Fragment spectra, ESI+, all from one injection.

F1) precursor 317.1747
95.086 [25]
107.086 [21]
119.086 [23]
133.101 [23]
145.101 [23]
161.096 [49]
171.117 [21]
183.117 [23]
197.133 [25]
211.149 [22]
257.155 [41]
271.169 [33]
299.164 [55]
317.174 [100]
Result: The ion is C19H25O4+. Eluted at 8.2 min.
Fragment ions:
- 317.174 C19H25O4+ (precursor)
- 299.164 C19H23O3+ (H2O lost)
- 271.169 C18H23O2+ (CH2O2 lost)
- 211.149 C16H19+
- 197.133 C15H17+
- 183.117 C14H15+
- 171.117 C13H15+
- 161.096 C11H13O+
- 119.086 C9H11+
- 107.086 C8H11+
- 95.086 C7H11+

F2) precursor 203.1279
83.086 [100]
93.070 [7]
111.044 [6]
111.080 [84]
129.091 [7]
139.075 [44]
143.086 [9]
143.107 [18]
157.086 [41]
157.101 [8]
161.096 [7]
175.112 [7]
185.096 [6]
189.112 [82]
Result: Ion C10H19O4+, likely [M+H]+ of C10H18O4; structure open. Class: Fatty Acyls. Eluted at 8.2 min.
Fragment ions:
- 189.112 C9H17O4+ (CH2 lost)
- 143.107 C8H15O2+ (C2H4O2 lost)
- 139.075 C8H11O2+ (C2H8O2 lost)
- 129.091 C7H13O2+ (C3H6O2 lost)
- 111.080 C7H11O+ (C3H8O3 lost)
- 111.044 C6H7O2+ (C4H12O2 lost)
- 93.070 C7H9+
- 83.086 C6H11+
Candidates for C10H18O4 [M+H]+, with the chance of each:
- 0.18 8-ethoxy-8-oxooctanoic acid, CCOC(=O)CCCCCCC(=O)O
- 0.13 Dimethyl suberate, COC(=O)CCCCCCC(=O)OC
- 0.09 Sebacic acid, O=C(O)CCCCCCCCC(=O)O
- 0.08 COC(=O)CCCCCCCC(=O)O
- 0.52 other

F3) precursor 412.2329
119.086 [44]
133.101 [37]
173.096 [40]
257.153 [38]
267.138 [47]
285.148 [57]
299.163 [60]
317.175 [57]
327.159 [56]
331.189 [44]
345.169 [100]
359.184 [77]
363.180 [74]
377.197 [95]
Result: Ion C21H34NO7+, likely [M+NH4]+ of C21H30O7; structure open. Eluted at 8.3 min.
Fragment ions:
- 377.197 C21H29O6+ (H2O + NH3 lost)
- 363.180 C20H27O6+ (CH7NO lost)
- 359.184 C21H27O5+ (2 H2O + NH3 lost)
- 345.169 C20H25O5+ (CH9NO2 lost)
- 331.189 C20H27O4+ (CH7NO3 lost)
- 327.159 C20H23O4+ (CH11NO3 lost)
- 317.175 C19H25O4+ (C2H9NO3 lost)
- 299.163 C19H23O3+
- 285.148 C18H21O3+
- 267.138 C18H19O2+
- 173.096 C12H13O+
- 119.086 C9H11+

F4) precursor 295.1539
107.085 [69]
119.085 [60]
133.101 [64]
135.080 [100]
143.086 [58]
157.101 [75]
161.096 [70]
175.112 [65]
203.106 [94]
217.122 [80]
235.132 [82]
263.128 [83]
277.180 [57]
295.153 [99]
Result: The ion is C16H23O5+. Eluted at 8.3 min.
Fragment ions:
- 295.153 C16H23O5+ (precursor)
- 263.128 C15H19O4+ (CH4O lost)
- 235.132 C14H19O3+ (C2H4O2 lost)
- 217.122 C14H17O2+ (C2H6O3 lost)
- 203.106 C13H15O2+ (C3H8O3 lost)
- 175.112 C12H15O+
- 161.096 C11H13O+
- 143.086 C11H11+
- 119.085 C9H11+
- 107.085 C8H11+

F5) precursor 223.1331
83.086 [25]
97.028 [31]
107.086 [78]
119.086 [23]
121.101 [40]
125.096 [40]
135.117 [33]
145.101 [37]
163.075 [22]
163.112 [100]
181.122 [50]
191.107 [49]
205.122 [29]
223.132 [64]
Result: The ion is C13H19O3+. Eluted at 8.3 min.
Fragment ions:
- 223.132 C13H19O3+ (precursor)
- 205.122 C13H17O2+ (H2O lost)
- 191.107 C12H15O2+ (CH4O lost)
- 181.122 C11H17O2+ (C2H2O lost)
- 163.112 C11H15O+ (C2H4O2 lost)
- 163.075 C10H11O2+ (C3H8O lost)
- 135.117 C10H15+ (C3H4O3 lost)
- 125.096 C8H13O+ (C5H6O2 lost)
- 121.101 C9H13+
- 119.086 C9H11+
- 107.086 C8H11+
- 97.028 C5H5O2+
- 83.086 C6H11+

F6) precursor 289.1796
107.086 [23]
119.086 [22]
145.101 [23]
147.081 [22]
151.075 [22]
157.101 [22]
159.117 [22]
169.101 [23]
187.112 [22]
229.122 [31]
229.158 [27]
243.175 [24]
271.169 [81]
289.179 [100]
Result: The ion is C18H25O3+. Eluted at 8.3 min.
Fragment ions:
- 289.179 C18H25O3+ (precursor)
- 271.169 C18H23O2+ (H2O lost)
- 243.175 C17H23O+ (CH2O2 lost)
- 229.158 C16H21O+ (C2H4O2 lost)
- 229.122 C15H17O2+ (C3H8O lost)
- 187.112 C13H15O+
- 169.101 C13H13+
- 159.117 C12H15+
- 151.075 C9H11O2+
- 147.081 C10H11O+
- 119.086 C9H11+
- 107.086 C8H11+

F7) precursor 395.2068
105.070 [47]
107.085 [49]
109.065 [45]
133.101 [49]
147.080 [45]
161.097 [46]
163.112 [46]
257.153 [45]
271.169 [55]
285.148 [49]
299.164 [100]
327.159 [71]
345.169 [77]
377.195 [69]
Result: The ion is C21H31O7+. Another ion of the same compound would help confirm this. Eluted at 8.3 min.
Fragment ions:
- 377.195 C21H29O6+ (H2O lost)
- 345.169 C20H25O5+ (CH6O2 lost)
- 327.159 C20H23O4+ (CH8O3 lost)
- 299.164 C19H23O3+ (C2H8O4 lost)
- 285.148 C18H21O3+
- 271.169 C18H23O2+
- 257.153 C17H21O2+
- 163.112 C11H15O+
- 161.097 C11H13O+
- 147.080 C10H11O+
- 109.065 C7H9O+
- 107.085 C8H11+
- 105.070 C8H9+

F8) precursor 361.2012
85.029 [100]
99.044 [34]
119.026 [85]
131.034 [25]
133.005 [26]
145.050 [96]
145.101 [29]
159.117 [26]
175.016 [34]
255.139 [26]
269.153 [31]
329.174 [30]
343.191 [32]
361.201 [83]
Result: The ion is C21H29O5+. Eluted at 8.3 min.
Fragment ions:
- 361.201 C21H29O5+ (precursor)
- 343.191 C21H27O4+ (H2O lost)
- 329.174 C20H25O4+ (CH4O lost)
- 269.153 C18H21O2+ (C3H8O3 lost)
- 255.139 C17H19O2+
- 159.117 C12H15+
- 145.050 C6H9O4+
- 131.034 C5H7O4+
- 99.044 C5H7O2+
- 85.029 C4H5O2+
Candidates, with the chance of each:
- 0.05 COC1=CCC2CC3OC(=O)CC4C(C)=C(OC)CC(C2(C)C1=O)C34C as [M+H]+ (in silico)
- 0.05 Javanicin A, COC1=CCC2CC3OC(=O)CC4C(C)C(OC)C(O)C(C2(C)C1=O)C34C as [M+H-H2O]+
- 0.04 COC1=CC(C)C2CC3OC(=O)CC4C(C)C(OC)C(O)C(C34)C2(C)C1=O as [M+H-H2O]+
- 0.86 other

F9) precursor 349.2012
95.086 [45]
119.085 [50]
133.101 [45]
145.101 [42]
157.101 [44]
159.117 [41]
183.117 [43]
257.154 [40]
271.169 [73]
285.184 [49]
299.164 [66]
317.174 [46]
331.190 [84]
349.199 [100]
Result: Unassigned. Eluted at 8.4 min.

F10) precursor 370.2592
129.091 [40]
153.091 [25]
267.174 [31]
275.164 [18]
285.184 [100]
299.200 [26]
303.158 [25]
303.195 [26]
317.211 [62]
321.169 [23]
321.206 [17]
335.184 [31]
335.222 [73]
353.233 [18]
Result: Ion C20H36NO5+, likely [M+NH4]+ of C20H32O5; structure open. Eluted at 8.4 min.
Fragment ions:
- 353.233 C20H33O5+ (NH3 lost)
- 335.222 C20H31O4+ (H2O + NH3 lost)
- 321.206 C19H29O4+ (CH7NO lost)
- 317.211 C20H29O3+ (2 H2O + NH3 lost)
- 303.195 C19H27O3+ (CH9NO2 lost)
- 299.200 C20H27O2+ (H9NO3 lost)
- 285.184 C19H25O2+ (CH11NO3 lost)
- 275.164 C17H23O3+ (C3H13NO2 lost)
- 267.174 C19H23O+
- 153.091 C9H13O2+
- 129.091 C7H13O2+

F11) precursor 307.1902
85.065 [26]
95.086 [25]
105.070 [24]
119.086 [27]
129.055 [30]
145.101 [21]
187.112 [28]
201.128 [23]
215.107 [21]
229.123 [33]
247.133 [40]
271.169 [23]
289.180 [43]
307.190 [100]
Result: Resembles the [M+H]+ spectrum of parthenolide (C=C1C(=O)OC2C1CCC(C)=CCCC1(C)OC21, m/z 249.1485); the precursor differs by +C3H6O. So [M+H]+ of C18H26O4. Treat the relationship as a lead only. Eluted at 8.4 min.
Fragment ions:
- 307.190 C18H27O4+ (precursor)
- 289.180 C18H25O3+ (H2O lost)
- 271.169 C18H23O2+ (2 H2O lost)
- 247.133 C15H19O3+ (C3H8O lost)
- 229.123 C15H17O2+ (C3H10O2 lost)
- 201.128 C14H17O+
- 187.112 C13H15O+
- 119.086 C9H11+
- 105.070 C8H9+
- 95.086 C7H11+

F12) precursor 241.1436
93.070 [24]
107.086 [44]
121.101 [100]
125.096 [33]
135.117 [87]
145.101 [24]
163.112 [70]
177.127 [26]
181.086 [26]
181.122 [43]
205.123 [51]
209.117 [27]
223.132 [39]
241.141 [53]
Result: Not annotated. Eluted at 8.4 min.

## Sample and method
Source given for the study: environmental samples
Mass spectrometer: Q Exactive
Preparation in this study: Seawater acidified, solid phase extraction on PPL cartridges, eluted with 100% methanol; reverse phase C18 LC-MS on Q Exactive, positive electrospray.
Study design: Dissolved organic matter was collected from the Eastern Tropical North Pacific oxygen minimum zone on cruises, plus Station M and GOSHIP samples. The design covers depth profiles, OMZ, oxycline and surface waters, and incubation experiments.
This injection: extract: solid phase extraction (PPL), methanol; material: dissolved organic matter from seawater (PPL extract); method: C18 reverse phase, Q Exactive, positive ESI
Data set: Lab ETNP 2017 and 2018
